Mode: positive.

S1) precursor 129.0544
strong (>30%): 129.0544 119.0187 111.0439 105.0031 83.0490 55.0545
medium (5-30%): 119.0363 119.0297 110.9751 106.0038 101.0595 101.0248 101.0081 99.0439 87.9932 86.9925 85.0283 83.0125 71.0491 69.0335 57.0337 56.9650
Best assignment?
Ion formula C6H9O3+; adduct and structure open. Retention time: 136 s.
Assigned peaks: 55.0545 = C4H7+ loss of C2H2O3; 57.0337 = C3H5O+ loss of C3H4O2; 69.0335 = C4H5O+ loss of C2H4O2; 71.0491 = C4H7O+ loss of C2H2O2; 83.0125 = C4H3O2+ loss of C2H6O; 83.0490 = C5H7O+ loss of CH2O2; 85.0283 = C4H5O2+ loss of C2H4O; 99.0439 = C5H7O2+ loss of CH2O; 101.0595 = C5H9O2+ loss of CO; 111.0439 = C6H7O2+ loss of H2O; 129.0544 = precursor

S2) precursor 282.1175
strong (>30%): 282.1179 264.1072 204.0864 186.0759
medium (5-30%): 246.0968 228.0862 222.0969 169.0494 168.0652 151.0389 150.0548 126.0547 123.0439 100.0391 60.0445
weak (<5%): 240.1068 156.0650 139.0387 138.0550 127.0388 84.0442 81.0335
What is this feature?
C10H20NO8+; most likely C10H19NO8 as [M+H]+. No structure assigned. Retention time: 136 s.
Assigned peaks: 60.0445 = C2H6NO+; 100.0391 = C4H6NO2+; 123.0439 = C7H7O2+; 126.0547 = C6H8NO2+; 150.0548 = C8H8NO2+; 151.0389 = C8H7O3+; 156.0650 = C7H10NO3+; 168.0652 = C8H10NO3+; 169.0494 = C8H9O4+; 186.0759 = C8H12NO4+ loss of C2H8O4; 204.0864 = C8H14NO5+ loss of C2H6O3; 222.0969 = C8H16NO6+ loss of C2H4O2; 228.0862 = C10H14NO5+ loss of 3 H2O; 240.1068 = C8H18NO7+ loss of C2H2O; 246.0968 = C10H16NO6+ loss of 2 H2O; 264.1072 = C10H18NO7+ loss of H2O; 282.1179 = precursor
Ranked candidates for C10H19NO8 [M+H]+: 4-acetamido-3,5,6,7,8-pentahydroxyoctanoic acid, CC(=O)NC(C(O)CC(=O)O)C(O)C(O)C(O)CO 18%; not listed 82%

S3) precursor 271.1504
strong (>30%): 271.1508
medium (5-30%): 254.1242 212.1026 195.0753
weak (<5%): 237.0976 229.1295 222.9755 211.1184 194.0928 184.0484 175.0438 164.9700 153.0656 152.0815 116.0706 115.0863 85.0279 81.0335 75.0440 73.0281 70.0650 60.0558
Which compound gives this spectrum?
C10H19N6O3+; most likely C10H18N6O3 as [M+H]+. No structure assigned. Retention time: 136 s.
Assigned peaks: 73.0281 = C3H5O2+; 85.0279 = C4H5O2+; 116.0706 = C5H10NO2+; 152.0815 = C7H10N3O+; 153.0656 = C7H9N2O2+; 194.0928 = C9H12N3O2+ loss of CH7N3O; 211.1184 = C9H15N4O2+ loss of CH4N2O; 212.1026 = C9H14N3O3+ loss of CH5N3; 229.1295 = C9H17N4O3+ loss of CH2N2; 254.1242 = C10H16N5O3+ loss of NH3; 271.1508 = precursor
Ranked candidates for C10H18N6O3 [M+H]+: N=C(N)NCCCC1NC(=O)C(CC(N)=O)NC1=O (in silico) 13%; not listed 87%

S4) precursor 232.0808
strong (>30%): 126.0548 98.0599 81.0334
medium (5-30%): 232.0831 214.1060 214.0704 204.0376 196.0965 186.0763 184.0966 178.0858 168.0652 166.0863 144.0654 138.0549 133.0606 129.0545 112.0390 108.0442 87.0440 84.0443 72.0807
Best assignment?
Ion formula C9H14NO6+; adduct and structure open. Retention time: 140 s.
Assigned peaks: 72.0807 = C4H10N+; 81.0334 = C5H5O+; 84.0443 = C4H6NO+; 87.0440 = C4H7O2+; 98.0599 = C5H8NO+; 108.0442 = C6H6NO+; 112.0390 = C5H6NO2+; 126.0548 = C6H8NO2+; 129.0545 = C6H9O3+; 138.0549 = C7H8NO2+ loss of C2H6O4; 144.0654 = C6H10NO3+ loss of C3H4O3; 168.0652 = C8H10NO3+ loss of CH2O2 + H2O; 186.0763 = C8H12NO4+ loss of CH2O2; 214.0704 = C9H12NO5+ loss of H2O; 232.0831 = precursor
Ranked candidates: CC(=O)N(C=O)C1C(O)OC(CO)C(O)C1O as [M+H-H2O]+ 22%; (5-acetamido-3,4,6-trihydroxyoxan-2-yl)methyl formate, CC(=O)NC1C(O)OC(COC=O)C(O)C1O as [M+H-H2O]+ 5%; CC(=O)NC1C2OC(COC=O)C(O2)C1O as [M+H]+ 4%; CC(=O)NC1C(C(=O)O)OC(CO)C(O)C1O as [M+H-H2O]+ 4%; not listed 65%

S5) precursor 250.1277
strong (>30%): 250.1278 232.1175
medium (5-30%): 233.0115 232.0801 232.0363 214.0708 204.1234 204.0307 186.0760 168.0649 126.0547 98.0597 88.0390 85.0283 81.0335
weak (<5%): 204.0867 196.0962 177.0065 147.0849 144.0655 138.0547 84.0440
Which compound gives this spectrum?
C10H20NO6+; most likely C10H19NO6 as [M+H]+. No structure assigned. Retention time: 141 s.
Assigned peaks: 81.0335 = C5H5O+; 84.0440 = C4H6NO+; 85.0283 = C4H5O2+; 88.0390 = C3H6NO2+; 98.0597 = C5H8NO+; 126.0547 = C6H8NO2+; 138.0547 = C7H8NO2+; 144.0655 = C6H10NO3+; 168.0649 = C8H10NO3+ loss of C2H10O3; 186.0760 = C8H12NO4+ loss of C2H8O2; 196.0962 = C10H14NO3+ loss of 3 H2O; 204.0867 = C8H14NO5+ loss of C2H6O; 204.1234 = C9H18NO4+ loss of CH2O2; 232.1175 = C10H18NO5+ loss of H2O; 250.1278 = precursor
Ranked candidates for C10H19NO6 [M+H]+: O=C(O)C1CCCN1CC(O)C(O)C(O)CO 7%; CCCC(=O)NC1C(O)OC(CO)C(O)C1O 3%; not listed 90%

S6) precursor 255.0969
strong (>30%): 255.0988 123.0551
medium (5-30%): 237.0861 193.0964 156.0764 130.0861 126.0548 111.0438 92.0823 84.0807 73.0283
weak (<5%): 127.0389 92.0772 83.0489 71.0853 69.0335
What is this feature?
Ion formula C11H15N2O5+; adduct and structure open. Class: Organooxygen compounds. Retention time: 143 s.
Assigned peaks: 73.0283 = C3H5O2+; 83.0489 = C5H7O+; 84.0807 = C5H10N+; 111.0438 = C6H7O2+; 123.0551 = C6H7N2O+; 126.0548 = C6H8NO2+; 127.0389 = C6H7O3+; 130.0861 = C6H12NO2+; 193.0964 = C10H13N2O2+ loss of CH2O3; 237.0861 = C11H13N2O4+ loss of H2O; 255.0988 = precursor

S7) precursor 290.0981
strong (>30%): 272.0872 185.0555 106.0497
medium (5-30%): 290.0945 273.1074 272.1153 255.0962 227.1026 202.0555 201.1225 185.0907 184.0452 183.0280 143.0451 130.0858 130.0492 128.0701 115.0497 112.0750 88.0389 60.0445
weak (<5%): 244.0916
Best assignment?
C10H16N3O7+; most likely C10H15N3O7 as [M+H]+. No structure assigned. Retention time: 146 s.
Assigned peaks: 60.0445 = C2H6NO+; 88.0389 = C3H6NO2+; 106.0497 = C3H8NO3+; 112.0750 = C6H10NO+; 115.0497 = C4H7N2O2+; 128.0701 = C6H10NO2+; 130.0492 = C5H8NO3+; 130.0858 = C6H12NO2+; 143.0451 = C5H7N2O3+; 183.0280 = C8H7O5+; 184.0452 = C4H10NO7+; 185.0555 = C7H9N2O4+; 244.0916 = C9H14N3O5+ loss of CH2O2; 272.0872 = C10H14N3O6+ loss of H2O; 290.0945 = precursor

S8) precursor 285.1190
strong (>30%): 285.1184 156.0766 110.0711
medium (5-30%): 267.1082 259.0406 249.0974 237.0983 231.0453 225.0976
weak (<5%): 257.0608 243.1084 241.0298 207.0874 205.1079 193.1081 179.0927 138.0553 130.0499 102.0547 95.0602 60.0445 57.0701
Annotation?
C11H17N4O5+; most likely C11H16N4O5 as [M+H]+. No structure assigned. Class: Carboxylic acids and derivatives. Retention time: 148 s.
Assigned peaks: 110.0711 = C5H8N3+; 156.0766 = C6H10N3O2+; 225.0976 = C9H13N4O3+ loss of C2H4O2; 237.0983 = C10H13N4O3+ loss of CH4O2; 243.1084 = C9H15N4O4+ loss of C2H2O; 249.0974 = C11H13N4O3+ loss of 2 H2O; 267.1082 = C11H15N4O4+ loss of H2O; 285.1184 = precursor
Ranked candidates for C11H16N4O5 [M+H]+: gamma-Glu-His, NC(CCC(=O)NC(Cc1cnc[nH]1)C(=O)O)C(=O)O 50%; not listed 50%

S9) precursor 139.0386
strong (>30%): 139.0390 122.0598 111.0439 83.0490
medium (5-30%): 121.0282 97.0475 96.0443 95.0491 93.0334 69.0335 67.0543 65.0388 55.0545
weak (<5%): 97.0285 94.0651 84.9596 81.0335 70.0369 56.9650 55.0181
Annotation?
Ion formula C7H7O3+; adduct and structure open. Retention time: 149 s.
Assigned peaks: 55.0181 = C3H3O+ loss of C4H4O2; 55.0545 = C4H7+ loss of C3O3; 65.0388 = C5H5+ loss of C2H2O3; 67.0543 = C5H7+ loss of C2O3; 69.0335 = C4H5O+ loss of C3H2O2; 83.0490 = C5H7O+ loss of C2O2; 93.0334 = C6H5O+ loss of CH2O2; 95.0491 = C6H7O+ loss of CO2; 111.0439 = C6H7O2+ loss of CO; 121.0282 = C7H5O2+ loss of H2O; 139.0390 = precursor

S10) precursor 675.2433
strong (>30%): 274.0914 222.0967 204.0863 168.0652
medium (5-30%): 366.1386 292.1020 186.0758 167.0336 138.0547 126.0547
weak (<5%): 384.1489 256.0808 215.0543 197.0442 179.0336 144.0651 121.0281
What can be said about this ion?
[M+H]+, C25H42N2O19, CC(=O)NC1C(O)OC(CO)C(OC2OC(CO)C(O)C(OC3(C(=O)O)CC(O)C(NC(C)=O)C(C(O)C(O)CO)O3)C2O)C1O, 3'-SLN [level 2] The isomer 6'-SLN (CC(=O)NC1C(O)OC(CO)C(OC2OC(COC3(C(=O)O)CC(O)C(NC(C)=O)C(C(O)C(O)CO)O3)C(O)C(O)C2O)C1O) fits about as well. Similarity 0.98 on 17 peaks. Retention time: 149 s.
Assigned peaks: 121.0281 = C7H5O2+; 126.0547 = C6H8NO2+; 138.0547 = C7H8NO2+; 144.0651 = C6H10NO3+; 167.0336 = C8H7O4+; 168.0652 = C8H10NO3+; 179.0336 = C9H7O4+; 186.0758 = C8H12NO4+; 197.0442 = C9H9O5+; 204.0863 = C8H14NO5+; 215.0543 = C9H11O6+; 222.0967 = C8H16NO6+; 256.0808 = C11H14NO6+; 274.0914 = C11H16NO7+; 292.1020 = C11H18NO8+; 366.1386 = C14H24NO10+; 384.1489 = C14H26NO11+

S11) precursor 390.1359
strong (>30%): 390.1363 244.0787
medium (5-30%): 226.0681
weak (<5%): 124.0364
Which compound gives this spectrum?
C14H25NNaO10+; most likely C14H25NO10 as [M+Na]+. No structure assigned. Class: Organooxygen compounds. Retention time: 150 s.
Assigned peaks: 226.0681 = C8H13NNaO5+; 244.0787 = C8H15NNaO6+; 390.1363 = precursor
Ranked candidates for C14H25NO10 [M+Na]+: CC(=O)NC1C(O)OC(CO)C(O)C1OC1OC(C)C(O)C(O)C1O 24%; CC(=O)NC1C(OC2OC(C)C(O)C(O)C2O)OC(CO)C(O)C1O 11%; alpha-Fucp-(1->4)-GlcpNAc, CC(=O)NC1C(O)OC(CO)C(OC2OC(C)C(O)C(O)C2O)C1O 3%; not listed 62%

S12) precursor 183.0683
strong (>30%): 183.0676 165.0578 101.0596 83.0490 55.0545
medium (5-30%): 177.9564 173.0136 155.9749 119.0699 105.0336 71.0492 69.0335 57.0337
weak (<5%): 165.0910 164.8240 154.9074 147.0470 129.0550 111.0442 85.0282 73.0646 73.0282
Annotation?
C6H15O4S+; most likely C6H14O4S as [M+H]+. No structure assigned. Retention time: 151 s.
Assigned peaks: 55.0545 = C4H7+; 57.0337 = C3H5O+; 69.0335 = C4H5O+; 71.0492 = C4H7O+; 73.0646 = C4H9O+; 83.0490 = C5H7O+; 85.0282 = C4H5O2+ loss of C2H10O2S; 101.0596 = C5H9O2+ loss of CH6O2S; 119.0699 = C5H11O3+ loss of CH4OS; 129.0550 = C6H9O3+ loss of H6OS; 147.0470 = C6H11O2S+ loss of 2 H2O; 165.0578 = C6H13O3S+ loss of H2O; 183.0676 = precursor

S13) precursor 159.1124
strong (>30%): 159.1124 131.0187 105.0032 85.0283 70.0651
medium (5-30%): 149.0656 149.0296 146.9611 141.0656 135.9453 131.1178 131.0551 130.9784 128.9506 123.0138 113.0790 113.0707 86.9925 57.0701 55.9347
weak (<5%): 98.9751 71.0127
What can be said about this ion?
Ion formula C7H15N2O2+; adduct and structure open. Retention time: 152 s.
Assigned peaks: 57.0701 = C4H9+; 70.0651 = C4H8N+ loss of C3H7NO2; 71.0127 = C3H3O2+ loss of C4H12N2; 85.0283 = C4H5O2+ loss of C3H10N2; 113.0707 = C5H9N2O+ loss of C2H6O; 131.1178 = C6H15N2O+ loss of CO; 159.1124 = precursor

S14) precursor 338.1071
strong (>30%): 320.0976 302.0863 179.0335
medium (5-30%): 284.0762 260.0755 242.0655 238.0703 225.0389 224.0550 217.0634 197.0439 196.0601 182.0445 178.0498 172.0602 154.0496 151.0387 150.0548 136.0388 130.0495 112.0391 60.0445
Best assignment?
C12H20NO10+; most likely C12H19NO10 as [M+H]+. No structure assigned. Class: Organooxygen compounds. Retention time: 154 s.
Assigned peaks: 60.0445 = C2H6NO+; 112.0391 = C5H6NO2+; 130.0495 = C5H8NO3+; 136.0388 = C7H6NO2+; 150.0548 = C8H8NO2+; 151.0387 = C8H7O3+; 154.0496 = C7H8NO3+; 172.0602 = C7H10NO4+; 178.0498 = C9H8NO3+; 179.0335 = C9H7O4+; 182.0445 = C8H8NO4+; 196.0601 = C9H10NO4+; 197.0439 = C9H9O5+; 224.0550 = C10H10NO5+; 225.0389 = C10H9O6+; 238.0703 = C11H12NO5+; 242.0655 = C10H12NO6+ loss of C2H8O4; 260.0755 = C10H14NO7+ loss of C2H6O3; 284.0762 = C12H14NO7+ loss of 3 H2O; 302.0863 = C12H16NO8+ loss of 2 H2O; 320.0976 = C12H18NO9+ loss of H2O

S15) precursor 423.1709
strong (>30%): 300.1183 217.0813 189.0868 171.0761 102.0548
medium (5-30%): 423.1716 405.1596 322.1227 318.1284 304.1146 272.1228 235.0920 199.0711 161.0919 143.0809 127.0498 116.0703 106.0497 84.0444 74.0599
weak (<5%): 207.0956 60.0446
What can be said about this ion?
Ion formula C15H27N4O10+; adduct and structure open. Retention time: 155 s.
Assigned peaks: 74.0599 = C3H8NO+; 84.0444 = C4H6NO+; 102.0548 = C4H8NO2+; 106.0497 = C3H8NO3+; 116.0703 = C5H10NO2+; 127.0498 = C5H7N2O2+; 143.0809 = C6H11N2O2+; 161.0919 = C6H13N2O3+; 171.0761 = C7H11N2O3+; 189.0868 = C7H13N2O4+; 199.0711 = C8H11N2O4+; 217.0813 = C8H13N2O5+; 235.0920 = C8H15N2O6+; 272.1228 = C11H18N3O5+; 300.1183 = C12H18N3O6+; 318.1284 = C12H20N3O7+; 405.1596 = C15H25N4O9+ loss of H2O; 423.1716 = precursor

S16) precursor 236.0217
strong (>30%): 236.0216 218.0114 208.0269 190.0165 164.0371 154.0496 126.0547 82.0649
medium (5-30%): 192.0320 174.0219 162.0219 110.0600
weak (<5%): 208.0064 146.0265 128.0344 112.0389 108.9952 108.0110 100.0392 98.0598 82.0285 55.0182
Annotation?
Ion formula C7H10NO6S+; adduct and structure open. Retention time: 156 s.
Assigned peaks: 82.0649 = C5H8N+; 98.0598 = C5H8NO+; 100.0392 = C4H6NO2+; 108.9952 = C2H5O3S+; 110.0600 = C6H8NO+; 126.0547 = C6H8NO2+; 154.0496 = C7H8NO3+ loss of H2O3S; 162.0219 = C5H8NO3S+ loss of C2H2O3; 164.0371 = C5H10NO3S+ loss of C2O3; 174.0219 = C6H8NO3S+ loss of CH2O3; 190.0165 = C6H8NO4S+ loss of CH2O2; 192.0320 = C6H10NO4S+ loss of CO2; 208.0269 = C6H10NO5S+ loss of CO; 218.0114 = C7H8NO5S+ loss of H2O; 236.0216 = precursor
Ranked candidates for C7H11NO7S [M+H-H2O]+: O=C(O)CCC(=NCCS(=O)(=O)O)C(=O)O (in silico) 15%; not listed 85%

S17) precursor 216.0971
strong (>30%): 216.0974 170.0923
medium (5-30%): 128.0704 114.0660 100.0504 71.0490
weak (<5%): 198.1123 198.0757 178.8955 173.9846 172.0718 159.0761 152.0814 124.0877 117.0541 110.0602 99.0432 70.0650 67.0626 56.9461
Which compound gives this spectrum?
Ion formula probably C8H14N3O4+. Retention time: 156 s.
Assigned peaks: 71.0490 = C4H7O+; 100.0504 = C3H6N3O+; 110.0602 = C6H8NO+; 114.0660 = C4H8N3O+; 128.0704 = C6H10NO2+ loss of C2H4N2O2; 152.0814 = C7H10N3O+ loss of CH2O2 + H2O; 170.0923 = C7H12N3O2+ loss of CH2O2; 172.0718 = C6H10N3O3+ loss of C2H4O; 216.0974 = precursor

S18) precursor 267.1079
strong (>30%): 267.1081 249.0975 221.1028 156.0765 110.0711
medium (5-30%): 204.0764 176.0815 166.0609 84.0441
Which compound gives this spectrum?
Ion formula C11H15N4O4+; adduct and structure open. Class: Carboxylic acids and derivatives. Retention time: 156 s.
Assigned peaks: 84.0441 = C4H6NO+; 110.0711 = C5H8N3+; 156.0765 = C6H10N3O2+; 166.0609 = C7H8N3O2+; 176.0815 = C9H10N3O+ loss of C2H5NO3; 204.0764 = C10H10N3O2+ loss of CH5NO2; 221.1028 = C10H13N4O2+ loss of CH2O2; 249.0975 = C11H13N4O3+ loss of H2O; 267.1081 = precursor
Ranked candidates: O=C1CCC(C(=O)NC(Cc2cnc[nH]2)C(=O)O)N1 as [M+H]+ 6%; Glutamylhistidine, NC(CCC(=O)O)C(=O)NC(Cc1c[nH]cn1)C(=O)O as [M+H-H2O]+ 6%; not listed 88%

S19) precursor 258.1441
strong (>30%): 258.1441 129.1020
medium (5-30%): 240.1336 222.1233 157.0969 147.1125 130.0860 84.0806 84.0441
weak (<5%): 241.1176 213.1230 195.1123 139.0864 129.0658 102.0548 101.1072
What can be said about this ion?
Ion formula C11H20N3O4+; adduct and structure open. Class: Carboxylic acids and derivatives. Retention time: 156 s.
Assigned peaks: 84.0441 = C4H6NO+; 84.0806 = C5H10N+; 101.1072 = C5H13N2+; 102.0548 = C4H8NO2+; 129.1020 = C6H13N2O+; 130.0860 = C6H12NO2+; 147.1125 = C6H15N2O2+; 157.0969 = C7H13N2O2+; 195.1123 = C10H15N2O2+ loss of CH5NO2; 222.1233 = C11H16N3O2+ loss of 2 H2O; 240.1336 = C11H18N3O3+ loss of H2O; 241.1176 = C11H17N2O4+ loss of NH3; 258.1441 = precursor

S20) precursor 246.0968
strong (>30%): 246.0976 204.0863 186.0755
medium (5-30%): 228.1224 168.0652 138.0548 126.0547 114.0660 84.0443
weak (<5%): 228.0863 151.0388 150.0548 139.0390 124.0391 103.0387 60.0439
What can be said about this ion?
Ion formula C10H16NO6+; adduct and structure open. Class: Organooxygen compounds. Retention time: 156 s.
Assigned peaks: 84.0443 = C4H6NO+; 126.0547 = C6H8NO2+; 138.0548 = C7H8NO2+; 150.0548 = C8H8NO2+ loss of C2H8O4; 168.0652 = C8H10NO3+ loss of C2H6O3; 186.0755 = C8H12NO4+ loss of C2H4O2; 204.0863 = C8H14NO5+ loss of C2H2O; 246.0976 = precursor
Ranked candidates for C10H15NO6 [M+H]+: CC(=O)OCC1OC2OC(C)=NC2C(O)C1O 7%; CC(=O)OC1C(O)C(CO)OC2OC(C)=NC21 4%; not listed 89%

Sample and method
Organism: Homo sapiens
This injection: material: meconium; method: LC-MS/MS positive, data-dependent MS2 setting IE2
Dataset: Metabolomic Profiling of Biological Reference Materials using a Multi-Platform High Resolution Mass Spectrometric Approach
